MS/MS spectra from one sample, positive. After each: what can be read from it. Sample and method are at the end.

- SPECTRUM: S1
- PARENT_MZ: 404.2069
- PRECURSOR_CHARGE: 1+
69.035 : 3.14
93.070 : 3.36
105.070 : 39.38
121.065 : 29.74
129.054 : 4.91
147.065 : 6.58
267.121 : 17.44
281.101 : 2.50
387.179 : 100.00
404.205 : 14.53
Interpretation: C22H30NO6+; most likely C22H26O6 as [M+NH4]+. No structure assigned. Elutes at 0.5 min.
Possible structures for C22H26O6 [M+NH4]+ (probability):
Cc1ccc(C2OC3COC(c4ccc(C)cc4)OC3C(C(O)CO)O2)cc1: 47%
Cc1cccc(C2OC3COC(c4cccc(C)c4)OC3C(C(O)CO)O2)c1: 6%
Cc1ccccc1C1OC2COC(c3ccccc3C)OC2C(C(O)CO)O1: 5%
Cc1ccc(C2OCC(C3OC(c4ccc(C)cc4)OC3C(O)CO)O2)cc1: 4%
other: 38%

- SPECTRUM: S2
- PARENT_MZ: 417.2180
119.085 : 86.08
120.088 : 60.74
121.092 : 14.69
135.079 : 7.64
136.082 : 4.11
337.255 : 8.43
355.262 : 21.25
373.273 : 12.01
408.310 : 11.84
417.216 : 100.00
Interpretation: Unassigned. Elutes at 0.6 min.

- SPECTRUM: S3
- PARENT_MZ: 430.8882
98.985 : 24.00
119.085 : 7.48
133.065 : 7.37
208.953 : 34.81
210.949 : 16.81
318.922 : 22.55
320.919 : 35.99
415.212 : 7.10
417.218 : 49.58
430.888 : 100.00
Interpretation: Unknown. Elutes at 0.8 min.

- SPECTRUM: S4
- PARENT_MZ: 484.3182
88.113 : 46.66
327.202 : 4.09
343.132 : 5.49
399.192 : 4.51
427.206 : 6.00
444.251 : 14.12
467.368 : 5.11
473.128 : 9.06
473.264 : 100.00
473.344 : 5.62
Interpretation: Unassigned. Elutes at 1.0 min.

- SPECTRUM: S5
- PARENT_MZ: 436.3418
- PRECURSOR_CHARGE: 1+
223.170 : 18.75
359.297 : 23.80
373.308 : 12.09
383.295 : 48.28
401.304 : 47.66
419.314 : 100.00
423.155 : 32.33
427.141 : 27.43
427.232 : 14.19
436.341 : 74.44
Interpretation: Ion formula probably C26H46NO4+. Elutes at 1.0 min.

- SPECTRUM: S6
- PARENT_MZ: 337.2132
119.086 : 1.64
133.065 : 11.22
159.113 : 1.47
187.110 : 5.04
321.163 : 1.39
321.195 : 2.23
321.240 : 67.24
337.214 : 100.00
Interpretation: Unassigned. Elutes at 1.0 min.

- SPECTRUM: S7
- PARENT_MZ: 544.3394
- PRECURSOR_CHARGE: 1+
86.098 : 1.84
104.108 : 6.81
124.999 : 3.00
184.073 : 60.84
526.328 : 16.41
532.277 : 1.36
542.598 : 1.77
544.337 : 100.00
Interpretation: Lipid: LPC 20:4 (C28H50NO7P, [M+H]+). Elutes at 1.2 min.

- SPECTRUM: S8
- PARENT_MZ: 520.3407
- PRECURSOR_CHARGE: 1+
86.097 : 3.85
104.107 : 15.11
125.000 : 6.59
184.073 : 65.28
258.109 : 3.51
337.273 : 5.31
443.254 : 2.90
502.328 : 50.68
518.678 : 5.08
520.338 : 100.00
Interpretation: [M+H]+ of LPC 18:2, C26H50NO7P (rule-based lipid annotation). Elutes at 1.3 min.

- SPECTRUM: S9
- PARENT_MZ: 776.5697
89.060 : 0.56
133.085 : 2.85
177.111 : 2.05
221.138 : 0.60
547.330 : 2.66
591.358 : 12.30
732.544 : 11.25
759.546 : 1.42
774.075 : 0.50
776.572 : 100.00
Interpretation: Unassigned. Elutes at 1.4 min.

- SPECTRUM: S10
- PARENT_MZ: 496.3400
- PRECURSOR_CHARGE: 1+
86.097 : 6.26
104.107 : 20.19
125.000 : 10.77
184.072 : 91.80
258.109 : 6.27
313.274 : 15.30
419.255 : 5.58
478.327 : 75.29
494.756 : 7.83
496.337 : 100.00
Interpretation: LPC 16:0, C24H50NO7P, [M+H]+; lysophosphatidylcholine by its class-specific fragments. The spectrum gives chain length, not branching or attachment site. Elutes at 1.6 min.

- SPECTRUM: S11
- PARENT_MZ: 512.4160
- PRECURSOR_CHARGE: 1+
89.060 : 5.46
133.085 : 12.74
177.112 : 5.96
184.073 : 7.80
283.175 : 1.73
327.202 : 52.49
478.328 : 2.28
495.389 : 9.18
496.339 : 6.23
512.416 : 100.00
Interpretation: C26H58NO8+; most likely C26H54O8 as [M+NH4]+. No structure assigned. Likely class: Organooxygen compounds. Elutes at 1.6 min.
Possible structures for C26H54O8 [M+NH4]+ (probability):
Dodecylheptaglycol, CCCCCCCCCCCCOCCOCCOCCOCCOCCOCCOCCO: 24%
CCCCCCCCCCC(C)OCCOCCOCCOCCOCCOCCOCCO (in silico): 4%
CCCCCCCC(CCCC)OCCOCCOCCOCCOCCOCCOCCO: 4%
other: 68%

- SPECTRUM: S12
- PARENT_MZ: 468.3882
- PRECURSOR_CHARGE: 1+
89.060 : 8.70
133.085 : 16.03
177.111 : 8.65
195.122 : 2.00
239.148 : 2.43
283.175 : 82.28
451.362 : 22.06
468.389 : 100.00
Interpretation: C24H54NO7+; most likely C24H50O7 as [M+NH4]+. No structure assigned. Likely class: Organooxygen compounds. Elutes at 1.7 min.
Possible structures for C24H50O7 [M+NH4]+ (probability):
Hexaethylene glycol monododecyl ether, CCCCCCCCCCCCOCCOCCOCCOCCOCCOCCO: 45%
CCCCCCCCCCC(C)OCCOCCOCCOCCOCCOCCO (in silico): 4%
CCCCCCCC(CCCC)OCCOCCOCCOCCOCCOCCO: 3%
other: 48%

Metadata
Organism: Mus musculus
Sample: time: 10 months; material: plasma; treatment: maternal Mediterranean diet plus BPA
Data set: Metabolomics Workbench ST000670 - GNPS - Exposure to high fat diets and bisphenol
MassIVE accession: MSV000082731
